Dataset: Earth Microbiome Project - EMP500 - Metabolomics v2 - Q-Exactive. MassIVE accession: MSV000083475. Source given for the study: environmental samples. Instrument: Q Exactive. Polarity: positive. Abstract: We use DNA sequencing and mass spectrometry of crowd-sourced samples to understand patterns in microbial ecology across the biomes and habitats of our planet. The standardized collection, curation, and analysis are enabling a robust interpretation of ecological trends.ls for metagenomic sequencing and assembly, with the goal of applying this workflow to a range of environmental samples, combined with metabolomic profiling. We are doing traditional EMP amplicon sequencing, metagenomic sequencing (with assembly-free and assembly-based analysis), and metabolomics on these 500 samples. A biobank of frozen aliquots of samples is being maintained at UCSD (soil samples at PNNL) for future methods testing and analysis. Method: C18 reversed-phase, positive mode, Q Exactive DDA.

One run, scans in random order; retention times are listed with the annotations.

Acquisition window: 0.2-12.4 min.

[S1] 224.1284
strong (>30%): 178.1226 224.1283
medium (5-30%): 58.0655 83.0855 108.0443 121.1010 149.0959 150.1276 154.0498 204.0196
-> Ion formula C12H18NO3+; adduct and structure open. Likely class: Carboxylic acids and derivatives. (p = 1.00). Eluted at 222 s.
Fragment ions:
224.1283 C12H18NO3+ (precursor)
178.1226 C11H16NO+ loss of CH2O2
154.0498 C7H8NO3+ loss of C5H10
150.1276 C10H16N+ loss of C2H2O3
149.0959 C10H13O+ loss of C2H5NO2
108.0443 C6H6NO+
83.0855 C6H11+
58.0655 C3H8N+

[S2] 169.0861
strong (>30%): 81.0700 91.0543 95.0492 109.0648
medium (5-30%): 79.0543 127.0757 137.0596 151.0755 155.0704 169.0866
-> Ion formula C9H13O3+; adduct and structure open. (p = 1.00). Eluted at 198 s.
Fragment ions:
169.0866 C9H13O3+ (precursor)
155.0704 C8H11O3+ loss of CH2
151.0755 C9H11O2+ loss of H2O
137.0596 C8H9O2+ loss of CH4O
127.0757 C7H11O2+ loss of C2H2O
109.0648 C7H9O+ loss of C2H4O2
95.0492 C6H7O+ loss of C3H6O2
91.0543 C7H7+ loss of C2H6O3
81.0700 C6H9+ loss of C3H4O3
79.0543 C6H7+ loss of C3H6O3

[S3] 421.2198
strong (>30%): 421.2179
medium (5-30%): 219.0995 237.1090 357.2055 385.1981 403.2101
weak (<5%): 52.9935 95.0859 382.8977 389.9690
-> Ion formula C21H34NaO7+; adduct and structure open. (p = 0.94). Eluted at 215 s.
Fragment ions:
421.2179 C21H34NaO7+ (precursor)
403.2101 C21H32NaO6+ loss of H2O
237.1090 C11H18NaO4+
219.0995 C11H16NaO3+
95.0859 C7H11+

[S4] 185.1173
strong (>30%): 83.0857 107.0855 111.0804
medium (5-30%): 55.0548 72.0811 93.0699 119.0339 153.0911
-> Ion formula C10H17O3+; adduct and structure open. (p = 1.00). Eluted at 200 s.
Fragment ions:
153.0911 C9H13O2+ loss of CH4O
111.0804 C7H11O+ loss of C3H6O2
107.0855 C8H11+ loss of C2H6O3
93.0699 C7H9+ loss of C3H8O3
83.0857 C6H11+
55.0548 C4H7+

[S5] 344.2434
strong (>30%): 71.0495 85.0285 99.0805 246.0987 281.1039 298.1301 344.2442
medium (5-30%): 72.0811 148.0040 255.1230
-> Lipid: CAR 11:1;O (C18H33NO5, [M+H]+). Only the carbons, unsaturation and extra oxygens of the chain are known. Eluted at 197 s.
Fragment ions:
344.2442 C18H34NO5+ (precursor)
99.0805 C6H11O+
85.0285 C4H5O2+
72.0811 C4H10N+
71.0495 C4H7O+

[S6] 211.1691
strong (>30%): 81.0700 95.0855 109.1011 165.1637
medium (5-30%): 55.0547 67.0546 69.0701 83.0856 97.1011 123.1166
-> Ion formula C13H23O2+; adduct and structure open. (p = 1.00). Eluted at 230 s.
Fragment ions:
165.1637 C12H21+ loss of CH2O2
109.1011 C8H13+
97.1011 C7H13+
95.0855 C7H11+
83.0856 C6H11+
81.0700 C6H9+
69.0701 C5H9+
67.0546 C5H7+
55.0547 C4H7+

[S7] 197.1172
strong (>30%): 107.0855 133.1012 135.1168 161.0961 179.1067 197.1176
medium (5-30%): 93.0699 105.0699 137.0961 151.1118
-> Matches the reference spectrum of Loliolide. Formula C11H16O3, ion [M+H]+, structure CC1(C)CC(O)CC2(C)OC(=O)C=C12. Eluted at 178 s.
Fragment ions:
197.1176 C11H17O3+ (precursor)
179.1067 C11H15O2+ loss of H2O
161.0961 C11H13O+ loss of 2 H2O
151.1118 C10H15O+ loss of CH2O2
137.0961 C9H13O+ loss of C2H4O2
107.0855 C8H11+ loss of C3H6O3
105.0699 C8H9+ loss of C3H8O3
93.0699 C7H9+

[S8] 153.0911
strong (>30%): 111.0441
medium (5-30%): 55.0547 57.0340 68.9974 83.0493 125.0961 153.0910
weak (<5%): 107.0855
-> Ion formula C9H13O2+; adduct and structure open. (p = 1.00). Eluted at 200 s.
Fragment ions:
153.0910 C9H13O2+ (precursor)
125.0961 C8H13O+ loss of CO
111.0441 C6H7O2+ loss of C3H6
107.0855 C8H11+ loss of CH2O2
83.0493 C5H7O+ loss of C4H6O
68.9974 C3HO2+ loss of C6H12
57.0340 C3H5O+ loss of C6H8O
55.0547 C4H7+ loss of C5H6O2

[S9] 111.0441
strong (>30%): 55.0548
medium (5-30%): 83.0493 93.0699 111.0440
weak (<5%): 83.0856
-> Ion formula C6H7O2+; adduct and structure open. (p = 1.00). Eluted at 201 s.
Fragment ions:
111.0440 C6H7O2+ (precursor)
83.0493 C5H7O+ loss of CO
55.0548 C4H7+ loss of C2O2

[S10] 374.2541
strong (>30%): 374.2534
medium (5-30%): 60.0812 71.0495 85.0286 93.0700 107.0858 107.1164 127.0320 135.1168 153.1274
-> Lipid: CAR 12:1;O2 (C19H35NO6, [M+H]+). Eluted at 193 s.
Fragment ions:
374.2534 C19H36NO6+ (precursor)
153.1274 C10H17O+
107.0858 C8H11+
93.0700 C7H9+
85.0286 C4H5O2+
71.0495 C4H7O+
60.0812 C3H10N+

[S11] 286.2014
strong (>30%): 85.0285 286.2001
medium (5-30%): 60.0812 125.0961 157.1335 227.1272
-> Ion formula C15H28NO4+; adduct and structure open. Likely class: Fatty Acyls. (p = 1.00). Eluted at 213 s.
Fragment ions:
286.2001 C15H28NO4+ (precursor)
227.1272 C12H19O4+ loss of C3H9N
125.0961 C8H13O+
85.0285 C4H5O2+
60.0812 C3H10N+

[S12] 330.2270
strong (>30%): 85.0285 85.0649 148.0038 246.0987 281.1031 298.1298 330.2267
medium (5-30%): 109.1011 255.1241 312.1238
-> [M+H]+ of CAR 10:1;O, C17H31NO5 (rule-based lipid annotation). Eluted at 174 s.
Fragment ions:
330.2267 C17H32NO5+ (precursor)
109.1011 C8H13+
85.0649 C5H9O+
85.0285 C4H5O2+

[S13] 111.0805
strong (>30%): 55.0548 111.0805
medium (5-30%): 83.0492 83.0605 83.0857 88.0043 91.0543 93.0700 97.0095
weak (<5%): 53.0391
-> Ion formula C7H11O+; adduct and structure open. (p = 0.97). Eluted at 203 s.
Fragment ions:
111.0805 C7H11O+ (precursor)
93.0700 C7H9+ loss of H2O
83.0857 C6H11+ loss of CO
83.0492 C5H7O+ loss of C2H4
55.0548 C4H7+ loss of C3H4O
53.0391 C4H5+ loss of C3H6O

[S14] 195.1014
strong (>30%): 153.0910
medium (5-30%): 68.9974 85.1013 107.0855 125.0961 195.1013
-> Ion formula C11H15O3+; adduct and structure open. (p = 1.00). Eluted at 197 s.
Fragment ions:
195.1013 C11H15O3+ (precursor)
153.0910 C9H13O2+ loss of C2H2O
125.0961 C8H13O+ loss of C3H2O2
107.0855 C8H11+ loss of C3H4O3
68.9974 C3HO2+

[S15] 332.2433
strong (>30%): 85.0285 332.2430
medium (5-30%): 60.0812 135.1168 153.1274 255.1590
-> Level 3: CAR 10:0;O | C17H33NO5 | [M+H]+. Eluted at 191 s.
Fragment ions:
332.2430 C17H34NO5+ (precursor)
255.1590 C14H23O4+ loss of C3H11NO
153.1274 C10H17O+
85.0285 C4H5O2+
60.0812 C3H10N+

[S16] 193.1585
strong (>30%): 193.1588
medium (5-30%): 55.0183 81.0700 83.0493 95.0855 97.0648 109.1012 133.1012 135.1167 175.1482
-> Level 3: related to the [M+H-2H2O]+ ion of 12-Hydroxy lauric acid, O=C(O)CCCCCCCCCCCO, with +C (+12.0000 Da). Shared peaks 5, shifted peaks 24. That gives C13H21O+. The scaffold is a hypothesis. Eluted at 230 s.
Fragment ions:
193.1588 C13H21O+ (precursor)
175.1482 C13H19+ loss of H2O
109.1012 C8H13+ loss of C5H8O
97.0648 C6H9O+ loss of C7H12
95.0855 C7H11+ loss of C6H10O
83.0493 C5H7O+
81.0700 C6H9+
55.0183 C3H3O+

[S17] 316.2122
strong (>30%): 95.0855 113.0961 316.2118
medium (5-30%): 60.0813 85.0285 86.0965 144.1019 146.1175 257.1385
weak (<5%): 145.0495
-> Likely formula C16H29NO5 ([M+H]+, ion C16H30NO5+). (p = 0.90). Eluted at 186 s.
Fragment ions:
316.2118 C16H30NO5+ (precursor)
257.1385 C13H21O5+ loss of C3H9N
146.1175 C7H16NO2+
145.0495 C6H9O4+
144.1019 C7H14NO2+
113.0961 C7H13O+
95.0855 C7H11+
86.0965 C5H12N+
85.0285 C4H5O2+
60.0813 C3H10N+

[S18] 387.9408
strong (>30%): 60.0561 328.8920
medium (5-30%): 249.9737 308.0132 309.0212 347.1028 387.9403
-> Likely formula C11H11Br2N5O ([M+H]+, ion C11H12Br2N5O+). (p = 0.97). Eluted at 183 s.
Fragment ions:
387.9403 C11H12Br2N5O+ (precursor)
328.8920 C10H7Br2N2O+ loss of CH5N3
309.0212 C11H12BrN5O+•
308.0132 C11H11BrN5O+ loss of HBr
Possible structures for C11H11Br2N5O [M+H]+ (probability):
cylindradine A, NC1=NC2c3[nH]c(Br)c(Br)c3C(=O)N3CCCC23N1 (0.17)
Dibromoisophakellin, N=C1NC2c3c([nH]c(Br)c3Br)C(=O)N3CCCC23N1 (0.13)
Dibromophakellin - CASMI2016 Category 1 - Challenge 6, NC1=NC2n3c(cc(Br)c3Br)C(=O)N3CCCC23N1 (0.06)
other (0.64)

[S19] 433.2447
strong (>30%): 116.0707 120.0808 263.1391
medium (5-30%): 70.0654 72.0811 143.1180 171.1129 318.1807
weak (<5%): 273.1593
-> Likely formula C22H32N4O5 ([M+H]+, ion C22H33N4O5+). Likely class: Polypeptides. (p = 0.98). Eluted at 178 s.
Fragment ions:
318.1807 C17H24N3O3+
273.1593 C16H21N2O2+
263.1391 C14H19N2O3+
171.1129 C8H15N2O2+
143.1180 C7H15N2O+
120.0808 C8H10N+
116.0707 C5H10NO2+
72.0811 C4H10N+
70.0654 C4H8N+
Possible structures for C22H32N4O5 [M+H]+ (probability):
CC(N)C(=O)NC(C(=O)NC(Cc1ccccc1)C(=O)N1CCCC1C(=O)O)C(C)C (in silico) (0.14)
other (0.86)

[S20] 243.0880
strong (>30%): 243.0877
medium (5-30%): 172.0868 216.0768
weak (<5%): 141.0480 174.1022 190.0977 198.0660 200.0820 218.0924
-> Putatively lumichrome (C12H10N4O2, [M+H]+): Cc1cc2nc3[nH]c(=O)[nH]c(=O)c3nc2cc1C. Eluted at 194 s.
Fragment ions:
243.0877 C12H11N4O2+ (precursor)
216.0768 C11H10N3O2+ loss of HCN
200.0820 C11H10N3O+ loss of HNCO
198.0660 C11H8N3O+ loss of CH3NO
172.0868 C10H10N3+ loss of C2HNO2

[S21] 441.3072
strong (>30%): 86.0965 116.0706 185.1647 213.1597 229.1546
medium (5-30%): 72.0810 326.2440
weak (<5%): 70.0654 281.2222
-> Likely formula C22H40N4O5 ([M+H]+, ion C22H41N4O5+). (p = 0.97). Eluted at 192 s.
Fragment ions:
326.2440 C17H32N3O3+
281.2222 C16H29N2O2+
229.1546 C11H21N2O3+
213.1597 C11H21N2O2+
185.1647 C10H21N2O+
116.0706 C5H10NO2+
86.0965 C5H12N+
72.0810 C4H10N+
70.0654 C4H8N+

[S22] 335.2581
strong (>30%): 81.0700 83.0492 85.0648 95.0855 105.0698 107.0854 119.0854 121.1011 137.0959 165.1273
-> Ion formula C21H35O3+; adduct and structure open. (p = 0.99). Eluted at 228 s.
Fragment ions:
165.1273 C11H17O+
137.0959 C9H13O+
119.0854 C9H11+
107.0854 C8H11+
105.0698 C8H9+
95.0855 C7H11+
85.0648 C5H9O+
83.0492 C5H7O+
81.0700 C6H9+

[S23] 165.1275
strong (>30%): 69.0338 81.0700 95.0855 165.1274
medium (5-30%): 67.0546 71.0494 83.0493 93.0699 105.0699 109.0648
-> Ion formula C11H17O+; adduct and structure open. (p = 1.00). Eluted at 184 s.
Fragment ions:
165.1274 C11H17O+ (precursor)
109.0648 C7H9O+ loss of C4H8
105.0699 C8H9+ loss of C3H8O
95.0855 C7H11+ loss of C4H6O
93.0699 C7H9+ loss of C4H8O
83.0493 C5H7O+ loss of C6H10
81.0700 C6H9+ loss of C5H8O
71.0494 C4H7O+ loss of C7H10
69.0338 C4H5O+ loss of C7H12
67.0546 C5H7+ loss of C6H10O

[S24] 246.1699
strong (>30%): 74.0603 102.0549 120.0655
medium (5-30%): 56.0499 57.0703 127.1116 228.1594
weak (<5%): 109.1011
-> Ion formula C12H24NO4+; adduct and structure open. Likely class: Carboxylic acids and derivatives. (p = 1.00). Eluted at 229 s.
Fragment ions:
228.1594 C12H22NO3+ loss of H2O
127.1116 C8H15O+
120.0655 C4H10NO3+
109.1011 C8H13+
102.0549 C4H8NO2+
74.0603 C3H8NO+
57.0703 C4H9+
56.0499 C3H6N+

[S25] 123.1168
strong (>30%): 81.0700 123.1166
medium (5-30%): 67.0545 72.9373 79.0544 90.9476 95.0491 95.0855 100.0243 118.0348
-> Ion formula C9H15+; adduct and structure open. (p = 1.00). Eluted at 227 s.
Fragment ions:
95.0855 C7H11+ loss of C2H4
81.0700 C6H9+ loss of C3H6
79.0544 C6H7+ loss of C3H8
67.0545 C5H7+ loss of C4H8

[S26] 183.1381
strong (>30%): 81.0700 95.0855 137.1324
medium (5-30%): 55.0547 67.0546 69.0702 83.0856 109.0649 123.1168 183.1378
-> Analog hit: FA 9:2 | [M+H]+ | delta +28.0313 | +C2H4. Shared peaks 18, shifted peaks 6. So [M+H]+ of C11H18O2. Suggests C2H4 more (chain two carbons longer, or two methyls). The formula is firmer than the structure. Eluted at 185 s.
Fragment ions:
183.1378 C11H19O2+ (precursor)
137.1324 C10H17+ loss of CH2O2
109.0649 C7H9O+ loss of C4H10O
95.0855 C7H11+ loss of C4H8O2
83.0856 C6H11+
81.0700 C6H9+
69.0702 C5H9+
67.0546 C5H7+
55.0547 C4H7+
